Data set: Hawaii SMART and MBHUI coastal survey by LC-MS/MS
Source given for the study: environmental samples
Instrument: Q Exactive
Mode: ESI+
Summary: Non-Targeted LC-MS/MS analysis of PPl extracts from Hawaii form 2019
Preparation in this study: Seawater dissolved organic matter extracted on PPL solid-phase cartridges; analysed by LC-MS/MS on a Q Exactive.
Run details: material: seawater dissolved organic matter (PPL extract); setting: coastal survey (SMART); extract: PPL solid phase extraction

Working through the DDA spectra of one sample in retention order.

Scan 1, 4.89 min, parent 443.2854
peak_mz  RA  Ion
81.0706  14  C6H9+
86.0973  5
87.0447  14  C4H7O2+
89.0603  100  C4H9O2+
99.0810  34  C6H11O+
133.0862  72  C6H13O3+
143.1067  8  C8H15O2+
151.0965  5  C6H15O4+
177.1124  11  C8H17O4+
195.1234  8  C8H19O5+
What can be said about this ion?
C20H43O10+; most likely C20H42O10 as [M+H]+. No structure assigned. (p = 0.96).
Chance of each structure for C20H42O10 [M+H]+: CCC(CO)(COCCOCCOCCO)COCCOCCOCCOCCO (in silico), p=0.08 | CCC(COCCOCCO)(COCCOCCO)COCCOCCOCCO, p=0.07 | CCC(O)COCCOCCOCCOCCOCCOCCOCCOCCO, p=0.04 | OCCOCCOCCOCCOCCCCC(O)COCCOCCOCCO (in silico), p=0.03 | not listed, p=0.78

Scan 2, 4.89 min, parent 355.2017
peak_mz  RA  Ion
91.0549  2  C7H7+
93.0704  2  C7H9+
95.0498  2  C6H7O+
95.0862  2  C7H11+
99.0444  3  C5H7O2+
103.0546  8  C8H7+
105.0704  14  C8H9+
120.0811  16  C8H10N+
131.0492  5  C9H7O+
138.0919  2  C8H12NO+
146.0602  38  C9H8NO+
159.1170  2  C12H15+
164.0709  3  C9H10NO2+
166.0865  6  C9H12NO2+
173.0961  2  C12H13O+
177.0917  2  C11H13O2+
192.0656  6  C10H10NO3+
222.1280  5  C16H16N+
231.1025  2  C14H15O3+
245.1183  2  C15H17O3+
250.1227  6  C17H16NO+
254.1182  3  C16H16NO2+
268.1334  6  C17H18NO2+
296.1285  4  C18H18NO3+
319.1167  2
319.1558  2
337.1281  2
355.2026  100  precursor
Best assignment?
Ion formula C21H27N2O3+; adduct and structure open. (p = 0.99)

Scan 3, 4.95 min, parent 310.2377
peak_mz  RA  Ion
81.0705  1  C6H9+
84.0814  4  C5H10N+
93.0703  1  C7H9+
95.0858  1  C7H11+
98.0966  1  C6H12N+
101.0600  1  C5H9O2+
105.0698  1  C8H9+
107.0858  1  C8H11+
112.1125  4  C7H14N+
117.0549  1  C5H9O3+
124.1121  1  C8H14N+
173.0956  1
178.1591  3  C12H20N+
201.0907  1
210.1488  3  C12H20NO2+
222.0582  2
228.1063  2
228.1595  12  C12H22NO3+
229.1220  1
247.0961  1
247.1326  1
250.1798  1  C15H24NO2+
275.1274  1
292.1188  1
292.1546  1
292.2268  9  C18H30NO2+
293.1385  1
310.2370  100  precursor
Which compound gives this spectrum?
Ion formula C18H32NO3+; adduct and structure open. (p = 0.97)

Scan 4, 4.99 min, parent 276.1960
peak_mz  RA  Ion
79.0550  1  C6H7+
81.0705  3  C6H9+
84.0450  2  C4H6NO+
91.0548  2  C7H7+
93.0704  3  C7H9+
95.0862  2  C7H11+
102.0554  11  C4H8NO2+
105.0703  4  C8H9+
107.0860  3  C8H11+
119.0858  21  C9H11+
121.1013  1  C9H13+
133.1013  6  C10H13+
147.1170  2  C11H15+
175.1483  5  C13H19+
207.1253  1
218.1538  2  C14H20NO+
258.0747  1
258.1504  1
276.1959  100  precursor
Annotation?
Ion formula C17H26NO2+; adduct and structure open. (p = 0.99)

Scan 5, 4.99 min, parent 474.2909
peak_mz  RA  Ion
81.0705  21  C6H9+
83.0862  5  C6H11+
85.0654  5  C5H9O+
86.0971  10
87.0446  24  C4H7O2+
89.0603  100  C4H9O2+
99.0444  8  C5H7O2+
99.0809  47  C6H11O+
103.0394  69  C4H7O3+
107.0708  4  C4H11O3+
131.0702  5  C6H11O3+
133.0860  66  C6H13O3+
141.0910  5  C8H13O2+
143.1066  23  C8H15O2+
147.0652  8  C6H11O4+
157.0865  5  C8H13O3+
177.1119  16  C8H17O4+
187.1325  9  C10H19O3+
195.1224  7  C8H19O5+
239.1494  5  C10H23O6+
421.1481  5
439.2495  9
457.2639  18
Best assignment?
C20H44NO11+; most likely C20H40O11 as [M+NH4]+. No structure assigned. (p = 0.98)

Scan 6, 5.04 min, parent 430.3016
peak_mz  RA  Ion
81.0706  5  C6H9+
86.0971  10
87.0447  11  C4H7O2+
89.0603  100  C4H9O2+
95.0496  5  C6H7O+
103.0396  5  C4H7O3+
103.0758  17  C5H11O2+
104.1074  25
117.0550  26  C5H9O3+
131.0708  5  C6H11O3+
132.1025  5
133.0861  81  C6H13O3+
135.0810  4  C9H11O+
147.1017  10  C7H15O3+
165.0909  4  C10H13O2+
177.1126  14  C8H17O4+
313.1429  4
330.1801  6
331.1189  4
331.1540  5
349.1285  8
349.1655  5
367.1394  6
377.1216  6
377.1621  12
395.1268  8
395.1766  10
413.1427  5
Which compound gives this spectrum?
Ion formula C19H44NO9+; adduct and structure open. (p = 0.99)

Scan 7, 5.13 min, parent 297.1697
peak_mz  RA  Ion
79.0549  62  C6H7+
81.0705  24  C6H9+
93.0704  24  C7H9+
95.0858  20  C7H11+
105.0703  33  C8H9+
107.0495  74  C7H7O+
107.0859  26  C8H11+
121.0651  24  C8H9O+
123.0807  39  C8H11O+
131.0858  22  C10H11+
133.1011  21  C10H13+
135.0806  22  C9H11O+
139.0754  99  C8H11O2+
143.0856  21  C11H11+
159.0805  22  C11H11O+
159.1168  37  C12H15+
161.0962  32  C11H13O+
165.0911  35  C10H13O2+
173.0960  21
173.1325  26  C13H17+
189.0912  25
201.1275  100  C14H17O+
219.1018  22  C13H15O3+
229.1223  70  C15H17O2+
233.1173  24  C14H17O3+
247.1328  49  C15H19O3+
261.1488  59  C16H21O3+
279.1226  25
Identity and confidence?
C16H25O5+; most likely C16H24O5 as [M+H]+. No structure assigned. (p = 0.84)

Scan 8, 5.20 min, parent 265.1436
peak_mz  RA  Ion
79.0548  16  C6H7+
81.0706  13  C6H9+
93.0705  13  C7H9+
105.0704  16  C8H9+
107.0496  23  C7H7O+
107.0859  14  C8H11+
119.0860  13  C9H11+
131.0706  13  C6H11O3+
131.0857  18  C10H11+
133.1014  14  C10H13+
135.0805  15  C9H11O+
145.1014  14  C11H13+
149.0235  26  C8H5O3+
153.0910  13  C9H13O2+
159.0806  16  C11H11O+
159.1169  22  C12H15+
161.0961  21  C11H13O+
173.1327  16  C13H17+
187.1114  15  C13H15O+
189.0910  17  C12H13O2+
201.1274  46  C14H17O+
205.1221  17  C13H17O2+
207.1001  13
219.1026  13  C13H15O3+
219.1379  44  C14H19O2+
229.1225  51  C15H17O2+
247.1328  75  C15H19O3+
265.1425  100  precursor
What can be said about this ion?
C15H21O4+; most likely C15H20O4 as [M+H]+. No structure assigned. (p = 0.85).
Chance of each structure: artemisinin, CC1CCC2C(C)C(=O)OC3OC4(C)CCC1C32OO4 as [M+H-H2O]+, p=0.16 | C=C1C(=O)OCC1CC=C(C)CC1CC(C)C(=O)O1 as [M+H]+, p=0.08 | O=CCCCC=C(C=O)CCC=C(C=O)CCC=O as [M+H]+, p=0.07 | 14-Hydroxy-Parthenolide, C=C1C(=O)OC2C1CCC(CO)=CCCC1(C)OC21 as [M+H]+, p=0.04 | not listed, p=0.65

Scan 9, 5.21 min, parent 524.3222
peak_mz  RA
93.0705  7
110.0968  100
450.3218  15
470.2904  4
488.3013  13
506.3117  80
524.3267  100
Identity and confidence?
Unassigned.

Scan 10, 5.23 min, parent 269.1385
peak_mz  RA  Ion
93.0704  14  C7H9+
97.0653  16  C6H9O+
105.0704  22  C8H9+
107.0860  13  C8H11+
109.0652  14  C7H9O+
119.0858  14  C9H11+
123.0807  13  C8H11O+
125.0600  25  C7H9O2+
127.0757  24  C7H11O2+
135.0804  12  C9H11O+
139.0756  12  C8H11O2+
145.1014  16  C11H13+
149.0598  13  C9H9O2+
149.0962  12  C10H13O+
159.1168  15  C12H15+
163.1120  13  C11H15O+
167.0703  35  C9H11O3+
169.0474  22
187.1119  13  C13H15O+
191.1069  17  C12H15O2+
205.1224  41  C13H17O2+
209.1172  18  C12H17O3+
223.1329  47  C13H19O3+
233.1173  38  C14H17O3+
251.1278  100  C14H19O4+
251.1647  12
252.1385  40
269.1390  82  precursor
Annotation?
Ion formula C14H21O5+; adduct and structure open. (p = 1.00)

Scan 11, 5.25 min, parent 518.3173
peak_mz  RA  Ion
81.0706  18  C6H9+
85.0656  4  C5H9O+
86.0971  6
87.0447  29  C4H7O2+
89.0603  100  C4H9O2+
98.0969  10
99.0810  42  C6H11O+
103.0395  73  C4H7O3+
103.0760  4  C5H11O2+
131.0704  6  C6H11O3+
133.0861  80  C6H13O3+
143.1070  26  C8H15O2+
147.0654  7  C6H11O4+
151.0973  4  C6H15O4+
177.1122  12  C8H17O4+
187.1318  11
195.1225  6  C8H19O5+
231.1597  6  C12H23O4+
239.1492  4  C10H23O6+
501.2906  14  C22H45O12+
What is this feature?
C22H48NO12+; most likely C22H44O12 as [M+NH4]+. No structure assigned. (p = 0.99)

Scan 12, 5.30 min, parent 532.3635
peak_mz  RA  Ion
89.0603  9
99.0446  8  C5H7O2+
99.0809  4  C6H11O+
103.0395  10  C4H7O3+
117.0550  4  C5H9O3+
133.0860  6
182.1541  100  C11H20NO+
514.3530  10  C31H48NO5+
532.3638  36  precursor
What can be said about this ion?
Tentative composition C31H50NO6+. (p = 0.81)
